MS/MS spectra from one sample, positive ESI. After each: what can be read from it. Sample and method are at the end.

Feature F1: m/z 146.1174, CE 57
- +++ [> 20 %]: 72.0808 [C4H10N+ (loss of C3H6O2)], 87.0441 [C4H7O2+ (loss of C3H9N)]
- ++ [5–20 %]: 58.0655 [C3H8N+ (loss of C4H8O2)], 60.0810 [C3H10N+ (loss of C4H6O2)], 82.9632, 84.0807 [C5H10N+ (loss of C2H6O2)], 85.8867, 112.1123, 122.9699, 146.1172 [C7H16NO2+ precursor]
Assignment: The ion is C7H16NO2+. (p = 1.00). RT 476 s.

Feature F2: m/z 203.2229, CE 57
- +++ [> 20 %]: 84.0808 [C5H10N+], 112.1121, 129.1386 [C7H17N2+ from *CCCCNCCCN], 203.2229 [C10H27N4+ precursor]
- ++ [5–20 %]: 58.0653 [C3H8N+], 72.0808 [C4H10N+]
- + [≤ 5 %]: 86.0964
Assignment: Putatively Spermine (C10H26N4, [M+H]+): NCCCNCCCCNCCCN Regioisomers cannot be ruled out by MS2. Belongs to Organic nitrogen compounds / Organonitrogen compounds. RT 460 s.

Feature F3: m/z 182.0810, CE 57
- +++ [> 20 %]: 91.0542 [C7H7+ (loss of C2H5NO3)], 95.0490 [C6H7O+ (loss of C3H5NO2)], 119.0490 [C8H7O+ (loss of CH5NO2)], 123.0439 [C7H7O2+ (loss of C2H5NO)], 136.0756 [C8H10NO+ (loss of CH2O2)], 165.0546 [C9H9O3+ (loss of NH3)]
Assignment: Tyrosine, C9H11NO3, [M+H]+, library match (level 2). SMILES NC(Cc1ccc(O)cc1)C(=O)O. Class: Organic acids and derivatives > Carboxylic acids and derivatives. RT 470 s.

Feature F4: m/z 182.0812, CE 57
- +++ [> 20 %]: 91.0543 [C7H7+ (loss of C2H5NO3)], 95.0493 [C6H7O+ (loss of C3H5NO2)], 119.0494 [C8H7O+ (loss of CH5NO2)], 123.0439 [C7H7O2+ (loss of C2H5NO)], 136.0756 [C8H10NO+ (loss of CH2O2)], 165.0548 [C9H9O3+ (loss of NH3)]
- ++ [5–20 %]: 53.9629, 73.0378, 103.0954, 105.0450, 107.0495 [C7H7O+ (loss of C2H5NO2)], 147.0444 [C9H7O2+ (loss of H2O + NH3)]
Assignment: Tyrosine, C9H11NO3, [M+H]+, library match (level 2). SMILES NC(Cc1ccc(O)cc1)C(=O)O Stereochemistry is not determined. Compound class: Carboxylic acids and derivatives. RT 465 s.

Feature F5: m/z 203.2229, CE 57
- +++ [> 20 %]: 84.0808 [C5H10N+], 112.1120, 129.1385 [C7H17N2+ from *CCCCNCCCN], 203.2229 [C10H27N4+ precursor]
- ++ [5–20 %]: 58.0653 [C3H8N+], 72.0808 [C4H10N+], 86.0966, 100.0757
Assignment: Neutral formula C10H26N4 ([M+H]+); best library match Spermine, SMILES NCCCNCCCCNCCCN. Compound class: Organonitrogen compounds. RT 469 s.

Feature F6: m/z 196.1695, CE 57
- +++ [> 20 %]: 196.1695 [C12H22NO+ precursor]
- ++ [5–20 %]: 67.0543 [C5H7+]
- + [≤ 5 %]: 55.0181 [C3H3O+], 55.0544 [C4H7+], 56.0497 [C3H6N+], 69.0699 [C5H9+], 70.0652 [C4H8N+], 79.0542 [C6H7+], 81.0699 [C6H9+], 83.0853 [C6H11+], 84.0444 [C4H6NO+], 84.0807 [C5H10N+], 91.0541 [C7H7+], 93.0698 [C7H9+], 95.0855 [C7H11+], 119.0852 [C9H11+ (loss of C3H11NO)], 178.1590 [C12H20N+ (loss of H2O)]
Assignment: C12H22NO+; most likely C12H21NO as [M+H]+. No structure assigned. (p = 0.75). RT 463 s.
Chance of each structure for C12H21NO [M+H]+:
- 5-[(E)-oct-1-enyl]pyrrolidin-2-one, CCCCCCC=CC1CCC(=O)N1, p=17%
- something else, p=83%

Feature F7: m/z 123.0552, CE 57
- +++ [> 20 %]: 80.0495 [C5H6N+ (loss of HNCO)], 123.0552 [C6H7N2O+ precursor]
- ++ [5–20 %]: 96.0444 [C5H6NO+ (loss of HCN)]
- + [≤ 5 %]: 53.0387 [C4H5+ (loss of C2H2N2O)], 64.0605, 78.0339 [C5H4N+ (loss of CH3NO)], 106.0288 [C6H4NO+ (loss of NH3)]
Assignment: Level 2: Nicotinamide | C6H6N2O | [M+H]+ | N=C(O)c1cccnc1. Class: Organoheterocyclic compounds / Pyridines and derivatives. RT 470 s.

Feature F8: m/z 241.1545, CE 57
- +++ [> 20 %]: 58.0653 [C3H8N+], 241.1544 [C12H21N2O3+ precursor]
- ++ [5–20 %]: 70.0651 [C4H8N+], 84.0807 [C5H10N+], 196.0964 [C10H14NO3+ (loss of C2H7N)]
- + [≤ 5 %]: 82.9202, 93.9667, 98.0960 [C6H12N+], 128.1067 [C7H14NO+]
Assignment: The ion is C12H21N2O3+. Class: Carboxylic acids and derivatives. (p = 1.00). RT 469 s.
Chance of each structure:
- N,N-dimethyl-prolyl-proline, C[N+]1(C)CCCC1C(=O)N1CCCC1C(=O)O as [M]+, p=30%
- CN(C)CCC=CC(=O)N1CCCC1C(=O)O as [M+H]+ (in silico), p=3%
- something else, p=67%

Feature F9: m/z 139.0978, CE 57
- +++ [> 20 %]: 81.0448 [C4H5N2+ (loss of C2H6N2)], 122.0712 [C6H8N3+ (loss of NH3)], 139.0978 [C6H11N4+ precursor]
- ++ [5–20 %]: 54.0341 [C3H4N+ (loss of C3H7N3)]
Assignment: The ion is C6H11N4+. Class: Diazines. (p = 1.00). RT 463 s.

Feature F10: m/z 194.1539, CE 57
- +++ [> 20 %]: 194.1539 [C12H20NO+ precursor]
- + [≤ 5 %]: 55.0544 [C4H7+], 56.0498 [C3H6N+], 67.0542 [C5H7+], 69.9795, 70.0651 [C4H8N+], 79.0540 [C6H7+], 81.0697 [C6H9+], 84.0444 [C4H6NO+], 84.0808 [C5H10N+], 91.0541 [C7H7+], 93.0696 [C7H9+], 95.0496 [C6H7O+ (loss of C6H13N)], 95.0853 [C7H11+ (loss of C5H9NO)], 98.0598 [C5H8NO+ (loss of C7H12)], 98.0962 [C6H12N+ (loss of C6H8O)], 107.0491 [C7H7O+ (loss of C5H13N)], 110.0952, 135.0435, 138.0907 [C8H12NO+ (loss of C4H8)]
Assignment: C12H20NO+; most likely C12H19NO as [M+H]+. No structure assigned. (p = 0.85). RT 474 s.
Chance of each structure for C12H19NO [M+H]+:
- 1-azatricyclo[7.3.1.05,13]tridecan-2-one, O=C1CCC2CCCC3CCCN1C32, p=15%
- 4-methyl-9-azatricyclo[7.3.0.03,5]dodecan-8-one, CC1C2CCC(=O)N3CCCC3CC12, p=6%
- C=CCC1CCCC(=O)N2CCCC12, p=5%
- something else, p=74%

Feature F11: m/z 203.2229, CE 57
- +++ [> 20 %]: 84.0808 [C5H10N+], 112.1121, 129.1386 [C7H17N2+ from *CCCCNCCCN], 203.2231 [C10H27N4+ precursor]
- ++ [5–20 %]: 58.0653 [C3H8N+], 72.0809 [C4H10N+]
- + [≤ 5 %]: 86.0963
Assignment: Neutral formula C10H26N4 ([M+H]+); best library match Spermine, SMILES NCCCNCCCCNCCCN. (Organonitrogen compounds). RT 465 s.

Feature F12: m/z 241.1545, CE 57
- +++ [> 20 %]: 241.1544 [C12H21N2O3+ precursor]
- ++ [5–20 %]: 58.0653 [C3H8N+], 84.0807 [C5H10N+]
- + [≤ 5 %]: 70.0650 [C4H8N+], 128.1073 [C7H14NO+], 196.0970 [C10H14NO3+ (loss of C2H7N)]
Assignment: The ion is C12H21N2O3+. Class: Carboxylic acids and derivatives. (p = 1.00). RT 460 s.
Chance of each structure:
- N,N-dimethyl-prolyl-proline, C[N+]1(C)CCCC1C(=O)N1CCCC1C(=O)O as [M]+, p=30%
- CN(C)CCC=CC(=O)N1CCCC1C(=O)O as [M+H]+ (in silico), p=3%
- something else, p=67%

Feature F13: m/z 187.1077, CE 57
- +++ [> 20 %]: 60.0558, 70.0652 [C4H8N+], 72.0809 [C4H10N+], 130.0860 [C6H12NO2+ (loss of C2H3NO)]
- ++ [5–20 %]: 55.0543 [C4H7+], 86.0961 [C5H12N+], 172.1081
- + [≤ 5 %]: 88.9910, 110.8821
Assignment: C8H15N2O3+; most likely C8H14N2O3 as [M+H]+. No structure assigned. Class: Carboxylic acids and derivatives. (p = 0.94). RT 475 s.

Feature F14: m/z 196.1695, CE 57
- +++ [> 20 %]: 196.1695 [C12H22NO+ precursor]
- ++ [5–20 %]: 55.0545 [C4H7+], 67.0543 [C5H7+]
- + [≤ 5 %]: 55.0181 [C3H3O+], 56.0497 [C3H6N+], 69.0699 [C5H9+], 70.0651 [C4H8N+], 79.0542 [C6H7+], 81.0699 [C6H9+], 83.0854 [C6H11+], 84.0444 [C4H6NO+], 84.0806 [C5H10N+], 91.0542 [C7H7+], 93.0699 [C7H9+], 95.0855 [C7H11+], 119.0853 [C9H11+ (loss of C3H11NO)], 149.1326 [C11H17+ (loss of CH5NO)], 161.1331 [C12H17+ (loss of H2O + NH3)], 178.1585 [C12H20N+ (loss of H2O)]
Assignment: C12H22NO+; most likely C12H21NO as [M+H]+. No structure assigned. (p = 0.75). RT 476 s.
Chance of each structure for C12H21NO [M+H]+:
- 5-[(E)-oct-1-enyl]pyrrolidin-2-one, CCCCCCC=CC1CCC(=O)N1, p=17%
- something else, p=83%

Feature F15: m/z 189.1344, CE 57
- +++ [> 20 %]: 60.0558, 70.0652 [C4H8N+], 130.0863 [C6H12NO2+ (loss of CH5N3)], 189.1345 [C7H17N4O2+ precursor]
- ++ [5–20 %]: 172.1078 [C7H14N3O2+ (loss of NH3)]
Assignment: [M+H]+ of C7H16N4O2. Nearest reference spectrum Arginine methyl ester, COC(=O)C(N)CCCN=C(N)N; the fit is partial, so an isomer is as likely. RT 461 s.

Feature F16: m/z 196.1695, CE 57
- +++ [> 20 %]: 196.1695 [C12H22NO+ precursor]
- ++ [5–20 %]: 67.0543 [C5H7+]
- + [≤ 5 %]: 55.0179 [C3H3O+], 55.0544 [C4H7+], 56.0496 [C3H6N+], 69.0699 [C5H9+], 70.0650 [C4H8N+], 79.0541 [C6H7+], 81.0699 [C6H9+], 83.0853 [C6H11+], 84.0445 [C4H6NO+], 84.0805 [C5H10N+], 91.0540 [C7H7+], 93.0696 [C7H9+], 95.0856 [C7H11+], 97.0648 [C6H9O+ (loss of C6H13N)], 105.0697 [C8H9+ (loss of C4H13NO)], 119.0853 [C9H11+ (loss of C3H11NO)], 149.1322 [C11H17+ (loss of CH5NO)], 161.1325 [C12H17+ (loss of H2O + NH3)], 178.1591 [C12H20N+ (loss of H2O)]
Assignment: C12H22NO+; most likely C12H21NO as [M+H]+. No structure assigned. (p = 0.75). RT 472 s.
Chance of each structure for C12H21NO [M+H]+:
- 5-[(E)-oct-1-enyl]pyrrolidin-2-one, CCCCCCC=CC1CCC(=O)N1, p=16%
- something else, p=84%

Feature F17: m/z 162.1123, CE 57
- +++ [> 20 %]: 60.0810 [C3H10N+], 103.0390 [C4H7O3+ (loss of C3H9N)], 162.1124 [C7H16NO3+ precursor]
- ++ [5–20 %]: 58.0653 [C3H8N+], 84.0444 [C4H6NO+ (loss of C3H10O2)], 85.0285 [C4H5O2+ (loss of C3H11NO)], 102.0914 [C5H12NO+ (loss of C2H4O2)], 116.0706 [C5H10NO2+ (loss of C2H6O)]
- + [≤ 5 %]: 56.0497 [C3H6N+], 57.0338 [C3H5O+], 59.0731, 59.9180, 130.0499
Assignment: The ion is C7H16NO3+. Class: Organonitrogen compounds. (p = 1.00). RT 463 s.

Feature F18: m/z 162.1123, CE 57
- +++ [> 20 %]: 60.0810 [C3H10N+], 103.0390 [C4H7O3+ (loss of C3H9N)], 162.1124 [C7H16NO3+ precursor]
- ++ [5–20 %]: 85.0284 [C4H5O2+ (loss of C3H11NO)], 102.0913 [C5H12NO+ (loss of C2H4O2)]
- + [≤ 5 %]: 57.0337 [C3H5O+], 58.0653 [C3H8N+], 59.0731
Assignment: The ion is C7H16NO3+. Class: Organonitrogen compounds. (p = 1.00). RT 467 s.

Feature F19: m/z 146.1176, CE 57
- +++ [> 20 %]: 60.0810 [C3H10N+ (loss of C4H6O2)], 72.0808 [C4H10N+ (loss of C3H6O2)], 87.0440 [C4H7O2+ (loss of C3H9N)], 112.1120, 146.1177 [C7H16NO2+ precursor]
- ++ [5–20 %]: 58.0652 [C3H8N+ (loss of C4H8O2)], 84.0806 [C5H10N+ (loss of C2H6O2)], 129.1382, 129.9733
Assignment: The ion is C7H16NO2+. (p = 1.00). RT 466 s.

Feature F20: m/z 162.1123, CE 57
- +++ [> 20 %]: 60.0809 [C3H10N+], 103.0389 [C4H7O3+ (loss of C3H9N)], 162.1124 [C7H16NO3+ precursor]
- ++ [5–20 %]: 85.0284 [C4H5O2+ (loss of C3H11NO)], 102.0912 [C5H12NO+ (loss of C2H4O2)]
- + [≤ 5 %]: 57.0336 [C3H5O+], 58.0653 [C3H8N+], 59.0731
Assignment: The ion is C7H16NO3+. Class: Organonitrogen compounds. (p = 1.00). RT 476 s.

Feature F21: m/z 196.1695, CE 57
- +++ [> 20 %]: 196.1694 [C12H22NO+ precursor]
- + [≤ 5 %]: 55.0180 [C3H3O+], 55.0544 [C4H7+], 56.0496 [C3H6N+], 67.0543 [C5H7+], 69.0699 [C5H9+], 70.0652 [C4H8N+], 79.0542 [C6H7+], 81.0699 [C6H9+], 83.0853 [C6H11+], 84.0443 [C4H6NO+], 84.0808 [C5H10N+], 91.0540 [C7H7+], 93.0698 [C7H9+], 95.0855 [C7H11+], 97.0648 [C6H9O+ (loss of C6H13N)], 119.0850 [C9H11+ (loss of C3H11NO)], 149.1320 [C11H17+ (loss of CH5NO)], 178.1588 [C12H20N+ (loss of H2O)]
Assignment: C12H22NO+; most likely C12H21NO as [M+H]+. No structure assigned. (p = 0.75). RT 467 s.
Chance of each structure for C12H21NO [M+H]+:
- 5-[(E)-oct-1-enyl]pyrrolidin-2-one, CCCCCCC=CC1CCC(=O)N1, p=16%
- something else, p=84%

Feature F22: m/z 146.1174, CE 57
- +++ [> 20 %]: 72.0808 [C4H10N+ (loss of C3H6O2)], 87.0440 [C4H7O2+ (loss of C3H9N)], 146.1173 [C7H16NO2+ precursor]
- ++ [5–20 %]: 60.0810 [C3H10N+ (loss of C4H6O2)], 84.0807 [C5H10N+ (loss of C2H6O2)], 112.1121, 129.1389
- + [≤ 5 %]: 58.0653, 75.0916, 86.0599 [C4H8NO+ (loss of C3H8O)]
Assignment: The ion is C7H16NO2+. (p = 1.00). RT 461 s.

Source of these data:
Organism or sample type: Homo sapiens
MS platform: Thermo Q Exactive HF hybrid Orbitrap
This injection: time: 4 days; strain: A549; treatment: mock infection (DMEM only); material: A549 cells; genotype: Human
Title: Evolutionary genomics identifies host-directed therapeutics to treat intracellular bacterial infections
